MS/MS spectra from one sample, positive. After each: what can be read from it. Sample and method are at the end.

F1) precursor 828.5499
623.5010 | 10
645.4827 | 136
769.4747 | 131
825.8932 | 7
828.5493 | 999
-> Ion C46H80NNaO8P+, likely [M+Na]+ of C46H80NO8P; structure open. Likely class: Glycerophospholipids. Confidence 0.92. It comes off at 358 s.
Annotated peaks: 828.5493 C46H80NNaO8P+ (precursor); 769.4747 C43H71NaO8P+

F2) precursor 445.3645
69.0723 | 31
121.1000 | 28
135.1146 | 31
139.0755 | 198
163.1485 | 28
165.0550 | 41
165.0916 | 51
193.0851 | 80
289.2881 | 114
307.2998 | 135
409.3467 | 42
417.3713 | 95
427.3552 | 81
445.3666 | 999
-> Ion formula C29H49O3+; adduct and structure open. Confidence 0.98. It comes off at 410 s.
Annotated peaks: 445.3666 C29H49O3+ (precursor); 427.3552 C29H47O2+; 417.3713 C28H49O2+; 409.3467 C29H45O+; 307.2998 C21H39O+; 289.2881 C21H37+; 193.0851 C11H13O3+; 165.0916 C10H13O2+; 165.0550 C9H9O3+; 163.1485 C12H19+; 139.0755 C8H11O2+

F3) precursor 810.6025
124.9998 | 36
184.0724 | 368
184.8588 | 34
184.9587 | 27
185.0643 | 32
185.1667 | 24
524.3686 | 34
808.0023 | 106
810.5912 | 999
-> Level 3: PC 38:4 | C46H84NO8P | [M+H]+. Sum composition; the individual chains are not resolved. It comes off at 414 s.
Annotated peaks: 524.3686 C26H55NO7P+; 184.0724 C5H15NO4P+; 124.9998 C2H6O4P+

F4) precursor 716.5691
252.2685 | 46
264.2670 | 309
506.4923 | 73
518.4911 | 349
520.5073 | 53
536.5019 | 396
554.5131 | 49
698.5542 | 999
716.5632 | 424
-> Ion C40H78NO9+, likely [M+H]+ of C40H77NO9; structure open. Confidence 0.99. It comes off at 359 s.
Annotated peaks: 716.5632 C40H78NO9+ (precursor); 698.5542 C40H76NO8+; 554.5131 C34H68NO4+; 536.5019 C34H66NO3+; 520.5073 C34H66NO2+; 518.4911 C34H64NO2+; 506.4923 C33H64NO2+; 264.2670 C18H34N+; 252.2685 C17H34N+

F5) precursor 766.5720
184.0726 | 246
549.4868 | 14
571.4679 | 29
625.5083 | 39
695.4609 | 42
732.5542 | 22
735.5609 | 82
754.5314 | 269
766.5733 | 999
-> Lipid: PC O-36:5 (C44H80NO7P, [M+H]+). It comes off at 370 s.
Annotated peaks: 766.5733 C44H81NO7P+ (precursor); 735.5609 C43H78NO6P+•; 549.4868 C35H65O4+; 184.0726 C5H15NO4P+

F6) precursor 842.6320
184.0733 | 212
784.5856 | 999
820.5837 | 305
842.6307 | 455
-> Unassigned. It comes off at 391 s.

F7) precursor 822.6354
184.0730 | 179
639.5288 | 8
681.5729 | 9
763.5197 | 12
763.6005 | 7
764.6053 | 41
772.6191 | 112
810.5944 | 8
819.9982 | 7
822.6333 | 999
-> ether phosphatidylcholine; PC O-40:5; C48H88NO7P; [M+H]+. It comes off at 440 s.
Annotated peaks: 822.6333 C48H89NO7P+ (precursor); 772.6191 C44H87NO7P+; 764.6053 C46H85O6P+•; 763.6005 C46H84O6P+; 639.5288 C35H76O7P+; 184.0730 C5H15NO4P+

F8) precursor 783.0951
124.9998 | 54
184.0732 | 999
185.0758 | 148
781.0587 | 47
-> Not annotated. It comes off at 381 s.

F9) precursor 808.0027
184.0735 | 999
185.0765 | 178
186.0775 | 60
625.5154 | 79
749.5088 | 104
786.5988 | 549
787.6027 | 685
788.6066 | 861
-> Not annotated. It comes off at 415 s.

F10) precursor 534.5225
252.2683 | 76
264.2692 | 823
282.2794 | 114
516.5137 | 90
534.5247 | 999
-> Ion formula C35H68NO2+; adduct and structure open. Confidence 1.00. It comes off at 430 s.
Annotated peaks: 534.5247 C35H68NO2+ (precursor); 516.5137 C35H66NO+; 282.2794 C18H36NO+; 264.2692 C18H34N+; 252.2683 C17H34N+

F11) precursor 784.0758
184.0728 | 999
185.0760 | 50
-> Unknown. It comes off at 420 s.

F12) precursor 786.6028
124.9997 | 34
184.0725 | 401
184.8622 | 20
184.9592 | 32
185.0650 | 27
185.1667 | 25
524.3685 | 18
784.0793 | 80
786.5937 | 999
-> [M+H]+ of PC 36:2, C44H84NO8P (rule-based lipid annotation). May be an in-source fragment of F9. It comes off at 413 s.
Annotated peaks: 786.5937 C44H85NO8P+ (precursor); 524.3685 C26H55NO7P+; 184.0725 C5H15NO4P+; 124.9997 C2H6O4P+

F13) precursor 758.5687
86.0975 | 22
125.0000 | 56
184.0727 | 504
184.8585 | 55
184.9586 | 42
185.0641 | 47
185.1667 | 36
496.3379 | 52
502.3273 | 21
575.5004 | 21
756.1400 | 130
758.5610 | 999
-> PC 34:2, C42H80NO8P, [M+H]+; phosphatidylcholine by its class-specific fragments. It comes off at 377 s.
Annotated peaks: 575.5004 C37H67O4+; 502.3273 C26H49NO6P+; 496.3379 C24H51NO7P+; 184.0727 C5H15NO4P+; 125.0000 C2H6O4P+; 86.0975 C5H12N+

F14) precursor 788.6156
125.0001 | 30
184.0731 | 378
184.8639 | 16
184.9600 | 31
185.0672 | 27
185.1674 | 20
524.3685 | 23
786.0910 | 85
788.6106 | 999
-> Lipid: PC 36:1 (C44H86NO8P, [M+H]+). It comes off at 441 s.
Annotated peaks: 788.6106 C44H87NO8P+ (precursor); 524.3685 C26H55NO7P+; 184.0731 C5H15NO4P+; 125.0001 C2H6O4P+

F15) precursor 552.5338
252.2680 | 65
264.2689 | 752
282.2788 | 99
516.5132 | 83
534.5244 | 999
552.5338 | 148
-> Level 3: Cer 18:1;O2/17:0 | C35H69NO3 | [M+H]+. It comes off at 438 s.
Annotated peaks: 552.5338 C35H70NO3+ (precursor); 534.5244 C35H68NO2+; 516.5132 C35H66NO+; 282.2788 C18H36NO+; 264.2689 C18H34N+; 252.2680 C17H34N+

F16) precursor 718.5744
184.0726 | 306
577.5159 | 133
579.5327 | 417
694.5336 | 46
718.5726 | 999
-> Lipid: PC O-32:1 (C40H80NO7P, [M+H]+). It comes off at 423 s.
Annotated peaks: 718.5726 C40H81NO7P+ (precursor); 579.5327 C37H71O4+; 577.5159 C37H69O4+; 184.0726 C5H15NO4P+

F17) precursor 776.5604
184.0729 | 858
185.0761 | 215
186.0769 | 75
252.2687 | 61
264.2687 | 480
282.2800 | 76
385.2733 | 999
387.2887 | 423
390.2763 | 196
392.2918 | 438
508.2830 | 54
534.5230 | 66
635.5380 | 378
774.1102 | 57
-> Ion formula C45H79NO7P+; adduct and structure open. Confidence 0.98. It comes off at 429 s.
Annotated peaks: 534.5230 C35H68NO2+; 508.2830 C27H43NO6P+; 392.2918 C20H43NO4P+; 390.2763 C20H41NO4P+; 387.2887 C25H39O3+; 282.2800 C18H36NO+; 264.2687 C18H34N+; 252.2687 C17H34N+; 184.0729 C5H15NO4P+

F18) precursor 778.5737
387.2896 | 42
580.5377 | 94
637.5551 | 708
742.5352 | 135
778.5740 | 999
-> Ion formula C45H81NO7P+; adduct and structure open. Confidence 0.97. It comes off at 441 s.
Annotated peaks: 778.5740 C45H81NO7P+ (precursor); 742.5352 C45H75O6P+•; 637.5551 C43H73O3+; 387.2896 C25H39O3+

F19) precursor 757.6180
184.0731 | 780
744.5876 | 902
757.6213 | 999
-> Lipid: SM 38:2;O2 (C43H85N2O6P, [M+H]+). Sum composition; the individual chains are not resolved. It comes off at 405 s.
Annotated peaks: 757.6213 C43H86N2O6P+ (precursor); 184.0731 C5H15NO4P+

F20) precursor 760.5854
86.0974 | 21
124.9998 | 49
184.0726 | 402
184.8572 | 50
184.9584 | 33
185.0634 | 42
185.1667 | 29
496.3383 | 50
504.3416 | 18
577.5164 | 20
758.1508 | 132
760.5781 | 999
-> PC 34:1, C42H82NO8P, [M+H]+; phosphatidylcholine by its class-specific fragments. It comes off at 403 s.
Annotated peaks: 760.5781 C42H83NO8P+ (precursor); 577.5164 C37H69O4+; 496.3383 C24H51NO7P+; 184.0726 C5H15NO4P+; 124.9998 C2H6O4P+; 86.0974 C5H12N+

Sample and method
Species: Mus musculus
Sample metadata: treatment: maternal Mediterranean diet plus BPA; material: plasma; time: 10 months
Project: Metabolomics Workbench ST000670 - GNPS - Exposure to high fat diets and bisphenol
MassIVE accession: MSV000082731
